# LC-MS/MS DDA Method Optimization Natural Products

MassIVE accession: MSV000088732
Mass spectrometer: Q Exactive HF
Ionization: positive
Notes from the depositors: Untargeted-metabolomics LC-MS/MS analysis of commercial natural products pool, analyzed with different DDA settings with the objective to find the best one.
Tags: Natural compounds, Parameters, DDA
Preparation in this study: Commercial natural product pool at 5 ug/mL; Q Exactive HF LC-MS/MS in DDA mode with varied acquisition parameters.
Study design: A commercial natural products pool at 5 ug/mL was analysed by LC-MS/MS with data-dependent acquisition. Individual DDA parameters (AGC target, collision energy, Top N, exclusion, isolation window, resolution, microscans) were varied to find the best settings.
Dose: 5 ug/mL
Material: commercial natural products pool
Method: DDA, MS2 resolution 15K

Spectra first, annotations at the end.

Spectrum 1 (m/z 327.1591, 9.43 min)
{"peaks": [[93.0702, 2240, "C7H9+"], [105.0703, 1422, "C8H9+"], [119.0855, 1265, "C9H11+"], [121.0647, 1437, "C8H9O+"], [133.0647, 1987, "C9H9O+"], [133.1014, 1355, "C10H13+"], [135.0804, 1365, "C9H11O+"], [211.1114, 1273, "C15H15O+"], [239.1423, 1528], [253.1587, 1521, "C18H21O+"], [263.1439, 2143, "C19H19O+"], [281.1534, 2954, "C19H21O2+"], [309.1478, 2915], [327.1584, 9999, "C20H23O4+ precursor"]]}
Spectrum 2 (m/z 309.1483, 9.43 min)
{"peaks": [[159.0810, 931, "C11H11O+"], [179.9960, 2074], [211.1115, 892, "C15H15O+"], [220.1256, 933, "C17H16+•"], [223.1119, 998, "C16H15O+"], [235.1486, 1114, "C18H19+"], [237.1270, 1516, "C17H17O+"], [248.1195, 1661, "C18H16O+•"], [249.1271, 1279, "C18H17O+"], [263.1435, 2405, "C19H19O+"], [265.1229, 1365, "C18H17O2+"], [281.1534, 2077, "C19H21O2+"], [291.1367, 1600], [309.1489, 9999, "C20H21O3+ precursor"]]}
Spectrum 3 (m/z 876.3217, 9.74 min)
{"peaks": [[105.0339, 5717, "C7H5O+"], [105.0702, 998, "C8H9+"], [107.0857, 768, "C8H11+"], [133.0651, 927, "C9H9O+"], [133.1012, 652, "C10H13+"], [144.0427, 820, "C7H7NNaO+"], [149.0966, 705, "C10H13O+"], [237.1277, 844, "C17H17O+"], [303.3359, 1279], [308.0893, 9999, "C16H15NNaO4+"], [469.1868, 875, "C26H29O8+"], [513.1835, 821, "C36H26NaO2+"], [531.2021, 4824, "C31H31O8+"], [591.2178, 1642]]}
Spectrum 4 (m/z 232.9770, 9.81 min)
{"peaks": [[141.0104, 237, "C7H6ClO+"], [145.1013, 144], [151.0749, 118], [163.0387, 730, "C9H7O3+"], [169.0052, 496, "C8H6ClO2+"], [170.0132, 296], [186.9713, 331, "C8H5Cl2O+"], [190.9656, 171, "C7H5Cl2O2+"], [197.0003, 769, "C9H6ClO3+"], [198.0080, 3679, "C9H7ClO3+•"], [204.9819, 215, "C8H7Cl2O2+"], [214.9661, 1601, "C9H5Cl2O2+"], [215.1430, 175], [232.9768, 9999, "C9H7Cl2O3+ precursor"]]}
Spectrum 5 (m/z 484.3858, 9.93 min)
{"peaks": [[57.0706, 2323, "C4H9+"], [71.0861, 2676, "C5H11+"], [73.0655, 733, "C4H9O+"], [74.0971, 2583], [85.1018, 2724, "C6H13+"], [87.0447, 340], [89.0603, 9999, "C4H9O2+"], [99.1176, 475, "C7H15+"], [107.0709, 361], [133.0861, 3591, "C6H13O3+"], [141.1640, 358], [177.1126, 795, "C8H17O4+"], [185.1902, 313], [303.3355, 374]]}
Spectrum 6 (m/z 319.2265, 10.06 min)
{"peaks": [[81.0704, 870, "C6H9+"], [95.0858, 1067, "C7H11+"], [109.1016, 1479, "C8H13+"], [147.1167, 1352, "C11H15+"], [149.0962, 1057, "C10H13O+"], [165.1275, 2041, "C11H17O+"], [191.1427, 1836, "C13H19O+"], [217.1592, 1110, "C15H21O+"], [218.0499, 848], [218.0758, 1041], [255.2103, 2851, "C19H27+"], [273.2208, 1896, "C19H29O+"], [304.0693, 1171], [319.2262, 9999, "C20H31O3+ precursor"]]}
Spectrum 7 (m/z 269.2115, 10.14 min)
{"peaks": [[57.0706, 6430, "C4H9+"], [69.0705, 2851, "C5H9+"], [71.0862, 9999, "C5H11+"], [79.0548, 3925, "C6H7+"], [81.0704, 6020, "C6H9+"], [85.1017, 5912, "C6H13+"], [93.0703, 2005, "C7H9+"], [95.0861, 7582, "C7H11+"], [97.0656, 2318, "C6H9O+"], [121.1015, 3161, "C9H13+"], [135.1171, 2254, "C10H15+"], [155.1431, 7450, "C10H19O+"], [223.2057, 3081, "C15H27O+"], [251.2008, 6127, "C16H27O2+"]]}
Spectrum 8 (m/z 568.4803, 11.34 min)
{"peaks": [[57.0706, 3498, "C4H9+"], [64.9778, 439], [69.0707, 539, "C5H9+"], [71.0861, 3239, "C5H11+"], [73.0655, 855, "C4H9O+"], [74.0971, 2001], [85.1015, 1511, "C6H13+"], [89.0602, 9999], [97.1016, 470, "C7H13+"], [133.0862, 3396], [142.9534, 464], [177.1118, 696], [303.3258, 673], [558.4156, 433]]}
Spectrum 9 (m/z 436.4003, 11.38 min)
{"peaks": [[57.0706, 3379, "C4H9+"], [71.0861, 3640, "C5H11+"], [74.0971, 7846], [75.0248, 442], [85.1018, 1412, "C6H13+"], [89.0603, 9999], [107.0703, 590, "C4H11O3+"], [133.0862, 2710], [160.8259, 492], [177.1145, 499], [195.1221, 946, "C8H19O5+"], [195.9045, 488], [298.7404, 484], [303.3255, 1124]]}
Spectrum 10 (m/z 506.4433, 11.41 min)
{"peaks": [[55.0550, 1191, "C4H7+"], [57.0706, 1521, "C4H9+"], [69.0705, 2274, "C5H9+"], [74.0970, 2318], [81.0705, 615, "C6H9+"], [83.0858, 2231, "C6H11+"], [89.0602, 9999], [95.0859, 971, "C7H11+"], [97.1015, 1946, "C7H13+"], [111.1171, 1098, "C8H15+"], [133.0860, 4870], [177.1130, 617], [260.2386, 658, "C18H30N+"], [476.0574, 690]]}

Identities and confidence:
1 (327.1591): The ion is C20H23O4+.
2 (309.1483): The ion is C20H21O3+.
3 (876.3217): Ion C47H51NNaO14+, likely [M+Na]+ of C47H51NO14; structure open. Class: Prenol lipids.
Ranked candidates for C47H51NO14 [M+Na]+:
  Taxol, CC(=O)OC1=C2C(C)C(OC(=O)C(O)C(NC(=O)c3ccccc3)c3ccccc3)CC(O)(C(OC(=O)c3ccccc3)C3C4(OC(C)=O)COC4CC(O)C3(C)C1=O)C2(C)C (0.30)
  CC(=O)OC1C(=O)C2CC(C(OC(=O)c3ccccc3)C3(O)CC(OC(=O)C(O)C(NC(=O)c4ccccc4)c4ccccc4)C(C)=C1C3(C)C)C1(OC(C)=O)COC1CC2O (0.08)
  CC(=O)OC1C(=O)C2(C)C(O)CC3OCC3(OC(C)=O)C2C(OC(=O)c2ccccc2)C2(O)C(OC(=O)C(O)C(NC(=O)c3ccccc3)c3ccccc3)CC(C)=C1C2(C)C (0.06)
  CC(=O)OC1C(=O)C2(C)C(O)CC3OCC3(OC(=O)c3ccccc3)C2C(OC(C)=O)C2(O)CC(OC(=O)C(O)C(NC(=O)c3ccccc3)c3ccccc3)C(C)=C1C2(C)C (0.05)
  not listed (0.51)
4 (232.9770): Ion C9H7Cl2O3+, likely [M+H]+ of C9H6Cl2O3; structure open.
5 (484.3858): The ion is C24H54NO8+. Class: Organooxygen compounds.
6 (319.2265): The ion is C20H31O3+. Class: Prenol lipids.
7 (269.2115): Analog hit: 8-hydroxy-8-(3-octyloxiran-2-yl)octanoic acid | CCCCCCCCC1OC1C(O)CCCCCCC(=O)O | [M+H-H2O]+ | delta -28.0313 | -C2H4. Ion formula C16H29O3+. The formula is firmer than the structure.
8 (568.4803): The ion is C30H66NO8+. Class: Organooxygen compounds.
9 (436.4003): The ion is C24H54NO5+. Class: Organooxygen compounds.
10 (506.4433): The ion is C28H60NO6+. Class: Organooxygen compounds.
